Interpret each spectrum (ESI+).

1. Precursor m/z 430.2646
strong (>30%): 87.044 [C4H7O2+]
medium (5-30%): 89.060 [C4H9O2+] 133.086
Assignment: Likely formula C18H36O10 ([M+NH4]+, ion C18H40NO10+). Confidence 1.00. Elutes at 3.0 min.
Chance of each structure for C18H36O10 [M+NH4]+: CC(=O)OCCOCCOCCOCCOCCOCCOCCOCCO (in silico) (0.19); OCCOCCOCCOC=COCCOCCOCCOCCOCCO (0.04); something else (0.77)

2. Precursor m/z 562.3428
strong (>30%): 89.060 [C4H9O2+] 103.039 [C4H7O3+] 133.086
medium (5-30%): 87.044 [C4H7O2+] 131.070 [C6H11O3+] 147.065 [C6H11O4+] 175.097 [C8H15O4+] 177.112 191.091 [C8H15O5+] 235.118 [C10H19O6+]
weak (<5%): 207.123 [C9H19O5+]
Assignment: Likely formula C24H48O13 ([M+NH4]+, ion C24H52NO13+). Likely class: Carboxylic acids and derivatives. Confidence 0.99. Elutes at 2.9 min.
Chance of each structure for C24H48O13 [M+NH4]+: CCOC(=O)COCCOCCOCCOCCOCCOCCOCCOCCOCCOCCO (in silico) (0.19); COC(=O)CCOCCOCCOCCOCCOCCOCCOCCOCCOCCOCCO (0.03); something else (0.78)

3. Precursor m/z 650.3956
strong (>30%): 87.044 [C4H7O2+] 89.060 [C4H9O2+] 103.039 [C4H7O3+] 133.086
medium (5-30%): 81.034 [C5H5O+] 131.070 [C6H11O3+] 147.065 [C6H11O4+] 175.097 [C8H15O4+] 177.112 191.091 [C8H15O5+]
weak (<5%): 59.050 [C3H7O+] 83.049 [C5H7O+] 95.049 [C6H7O+] 235.118 [C10H19O6+]
Assignment: Likely formula C28H56O15 ([M+NH4]+, ion C28H60NO15+). Likely class: Carboxylic acids and derivatives. Confidence 0.98. Elutes at 3.0 min.
Chance of each structure for C28H56O15 [M+NH4]+: CCOC(=O)COCCOCCOCCOCCOCCOCCOCCOCCOCCOCCOCCOCCO (in silico) (0.06); COC(=O)CCOCCOCCOCCOCCOCCOCCOCCOCCOCCOCCOCCOCCO (0.04); something else (0.90)

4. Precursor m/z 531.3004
strong (>30%): 73.029 [C3H5O2+] 89.060 [C4H9O2+] 133.086
medium (5-30%): 59.050 [C3H7O+] 87.044 [C4H7O2+] 117.055 [C5H9O3+] 177.112
weak (<5%): 103.039 [C4H7O3+]
Assignment: Likely formula C23H46O13 ([M+H]+, ion C23H47O13+). Confidence 0.97. Elutes at 3.2 min.
Chance of each structure for C23H46O13 [M+H]+: COC(=O)COCCOCCOCCOCCOCCOCCOCCOCCOCCOCCO (0.30); O=C(O)CCOCCOCCOCCOCCOCCOCCOCCOCCOCCOCCO (0.27); something else (0.43)

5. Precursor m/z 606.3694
strong (>30%): 89.060 [C4H9O2+] 103.039 [C4H7O3+] 133.086
medium (5-30%): 87.044 [C4H7O2+] 131.070 [C6H11O3+] 147.065 [C6H11O4+] 175.097 [C8H15O4+] 177.112 191.091 [C8H15O5+]
weak (<5%): 235.118 [C10H19O6+]
Assignment: Likely formula C26H52O14 ([M+NH4]+, ion C26H56NO14+). Confidence 0.99. Elutes at 3.0 min.
Chance of each structure for C26H52O14 [M+NH4]+: CCOC(=O)COCCOCCOCCOCCOCCOCCOCCOCCOCCOCCOCCO (in silico) (0.11); COC(=O)CCOCCOCCOCCOCCOCCOCCOCCOCCOCCOCCOCCO (0.06); something else (0.83)

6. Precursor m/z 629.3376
strong (>30%): 79.055 [C6H7+] 81.034 [C5H5O+] 83.049 [C5H7O+] 611.326 [C28H51O14+] 629.337 [C28H53O15+ precursor]
medium (5-30%): 55.055 [C4H7+] 67.055 [C5H7+] 81.070 [C6H9+] 91.054 [C7H7+] 93.070 [C7H9+] 95.049 [C6H7O+] 95.086 [C7H11+] 97.065 [C6H9O+] 105.070 [C8H9+] 107.049 [C7H7O+] 107.086 [C8H11+] 125.060 [C7H9O2+] 131.086 [C10H11+]
Assignment: Level 4: C28H52O15 | [M+H]+. Elutes at 2.9 min.

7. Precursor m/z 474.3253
strong (>30%): 89.060 [C4H9O2+] 133.086
medium (5-30%): 59.050 [C3H7O+] 73.029 [C3H5O2+] 87.044 [C4H7O2+] 90.063 103.039 [C4H7O3+] 103.075 [C5H11O2+] 134.089 177.112 371.228 [C16H35O9+]
Assignment: Likely formula C21H44O10 ([M+NH4]+, ion C21H48NO10+). Likely class: Organooxygen compounds. Confidence 0.91. Elutes at 2.9 min.
Chance of each structure for C21H44O10 [M+NH4]+: CCCOCCOCCOCCOCCOCCOCCOCCOCCOCCO (0.10); CC(O)COC(C)COC(C)COCCOCCOCCOCCOCCOCCO (in silico) (0.08); CC(CO)OCC(C)OCC(C)OCCOCCOCCOCCOCCOCCO (in silico) (0.07); CC(C)OCCOCCOCCOCCOCCOCCOCCOCCOCCO (0.03); something else (0.72)

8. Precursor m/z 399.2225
strong (>30%): 73.029 [C3H5O2+] 89.060 [C4H9O2+] 133.086
medium (5-30%): 87.044 [C4H7O2+] 117.055 [C5H9O3+] 177.112
Assignment: Likely formula C17H34O10 ([M+H]+, ion C17H35O10+). Confidence 0.93. Elutes at 2.8 min.
Chance of each structure for C17H34O10 [M+H]+: O=COCCOCCOCCOCCOCCOCCOCCOCCO (in silico) (0.17); O=C(O)CCOCCOCCOCCOCCOCCOCCOCCO (0.15); something else (0.68)

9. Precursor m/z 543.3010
strong (>30%): 87.044 [C4H7O2+] 89.060 [C4H9O2+] 103.039 [C4H7O3+] 133.086
medium (5-30%): 59.050 [C3H7O+] 86.097 131.070 [C6H11O3+] 147.065 [C6H11O4+] 447.347
weak (<5%): 73.029 [C3H5O2+] 103.075 [C5H11O2+] 175.096 [C8H15O4+] 177.112
Assignment: Ion formula C24H47O13+; adduct and structure open. Confidence 0.97. Elutes at 3.0 min.
Chance of each structure for C24H46O13 [M+H]+: CC(C)(C)OC(=O)COCCOCCOCCOCCOCCOCCOCCOCCOCC(=O)O (0.14); something else (0.86)

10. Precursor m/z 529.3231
strong (>30%): 87.044 [C4H7O2+] 89.060 [C4H9O2+] 133.086
medium (5-30%): 70.065 81.034 [C5H5O+] 103.039 [C4H7O3+] 131.071 [C6H11O3+] 267.105
weak (<5%): 73.029 [C3H5O2+] 73.065 [C4H9O+] 79.054 [C6H7+] 83.049 [C5H7O+] 86.097 119.085 [C9H11+] 131.085 [C10H11+]
Assignment: Ion formula C24H49O12+; adduct and structure open. Confidence 0.98. Elutes at 3.0 min.
Chance of each structure: dodecaethylene glycol, OCCOCCOCCOCCOCCOCCOCCOCCOCCOCCOCCOCCO as [M+H-H2O]+ (0.25); C=COCCOCCOCCOCCOCCOCCOCCOCCOCCOCCOCCO as [M+H]+ (0.23); CCOCCOCCOCCOCCOCCOCCOCCOCCOCCOCCC(=O)OC as [M+H]+ (0.09); 18-Crown-6, C1COCCOCCOCCOCCOCCO1 as [2M+H]+ (0.04); C1COCCOCCOCCOCCOCCOCCOCCOCCOCCOCCOCCO1 as [M+H]+ (0.03); something else (0.36)

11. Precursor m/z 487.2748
strong (>30%): 73.029 [C3H5O2+] 89.060 [C4H9O2+] 133.086
medium (5-30%): 87.044 [C4H7O2+] 117.055 [C5H9O3+] 177.112
weak (<5%): 59.050 [C3H7O+]
Assignment: Ion formula probably C21H43O12+. Confidence 0.54. Elutes at 3.1 min.
Chance of each structure for C21H42O12 [M+H]+: O=COCCOCCOCCOCCOCCOCCOCCOCCOCCOCCO (in silico) (0.14); something else (0.86)

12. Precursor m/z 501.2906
strong (>30%): 87.044 [C4H7O2+]
medium (5-30%): 89.060 [C4H9O2+] 115.075 [C6H11O2+] 133.086
Assignment: Ion formula C22H45O12+; adduct and structure open. Confidence 0.95. Elutes at 3.2 min.

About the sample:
Sample origin: Homo sapiens
Acquired on: Q Exactive
Run details: extract: 50% ethanol; swab type: S1; method: C18 RP-UHPLC Q Exactive positive; material: feces
Data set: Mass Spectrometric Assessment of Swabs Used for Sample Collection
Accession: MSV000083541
